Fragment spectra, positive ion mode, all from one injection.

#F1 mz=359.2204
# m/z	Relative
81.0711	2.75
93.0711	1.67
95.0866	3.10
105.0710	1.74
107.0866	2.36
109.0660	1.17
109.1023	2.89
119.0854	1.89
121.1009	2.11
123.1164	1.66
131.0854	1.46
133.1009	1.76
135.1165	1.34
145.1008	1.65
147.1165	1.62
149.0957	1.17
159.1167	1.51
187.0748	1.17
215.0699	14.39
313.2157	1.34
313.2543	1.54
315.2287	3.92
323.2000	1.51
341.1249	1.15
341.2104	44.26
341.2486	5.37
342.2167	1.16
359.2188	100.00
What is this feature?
Fragments: 341.2104 C22H29O3+, 215.0699 C13H11O3+, 119.0854 C9H11+. Composition C22H31O4+; not identified further. Confidence 0.99. Elutes at 611 s.
Ranked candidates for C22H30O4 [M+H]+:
  delta(9)-Tetrahydrocannabinolic acid, CCCCCc1cc2c(c(O)c1C(=O)O)C1C=C(C)CCC1C(C)(C)O2: 0.07
  Canrenoic acid, CC12CCC(=O)C=C1C=CC1C2CCC2(C)C1CCC2(O)CCC(=O)O: 0.06
  Thca-b, CCCCCc1cc(O)c2c(c1C(=O)O)OC(C)(C)C1CCC(C)=CC21: 0.05
  other: 0.82

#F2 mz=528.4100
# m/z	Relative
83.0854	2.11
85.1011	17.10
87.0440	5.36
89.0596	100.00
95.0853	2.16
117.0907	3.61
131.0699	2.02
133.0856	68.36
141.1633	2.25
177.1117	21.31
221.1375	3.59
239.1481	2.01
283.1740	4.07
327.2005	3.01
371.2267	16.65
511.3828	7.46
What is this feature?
Fragments: 177.1117 C8H17O4+, 89.0596 C4H9O2+, 85.1011 C6H13+. C26H58NO9+; most likely C26H54O9 as [M+NH4]+. No structure assigned. Class: Organooxygen compounds. Confidence 0.99. Elutes at 616 s.
Ranked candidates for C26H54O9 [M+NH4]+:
  CCCCCCCCCCOCCOCCOCCOCCOCCOCCOCCOCCO: 0.46
  CC(C)CCCCCCCOCCOCCOCCOCCOCCOCCOCCOCCO: 0.05
  other: 0.49

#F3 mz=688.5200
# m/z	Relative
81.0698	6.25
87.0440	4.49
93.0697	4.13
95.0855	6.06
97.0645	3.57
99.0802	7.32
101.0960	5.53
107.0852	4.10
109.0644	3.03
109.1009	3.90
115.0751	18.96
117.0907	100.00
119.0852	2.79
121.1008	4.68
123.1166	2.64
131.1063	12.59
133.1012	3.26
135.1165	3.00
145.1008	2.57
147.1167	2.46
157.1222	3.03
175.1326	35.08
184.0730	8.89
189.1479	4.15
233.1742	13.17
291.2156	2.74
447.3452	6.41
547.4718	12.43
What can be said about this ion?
Assigned ions: 233.1742 C12H25O4+, 175.1326 C9H19O3+, 131.1063 C7H15O2+, 117.0907 C6H13O2+, 115.0751 C6H11O2+, 99.0802 C6H11O+. C34H74NO12+; most likely C34H70O12 as [M+NH4]+. No structure assigned. Confidence 0.94. Elutes at 610 s.
Ranked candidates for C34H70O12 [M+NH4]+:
  COCC(C)OCC(C)OCC(C)OCC(C)OCC(C)OCC(C)OCC(C)OCC(C)OCC(C)OCC(C)OCC(C)O (in silico): 0.09
  COC(C)COC(C)COC(C)COC(C)COC(C)COC(C)COC(C)COC(C)COC(C)COC(C)COC(C)CO (in silico): 0.04
  other: 0.87
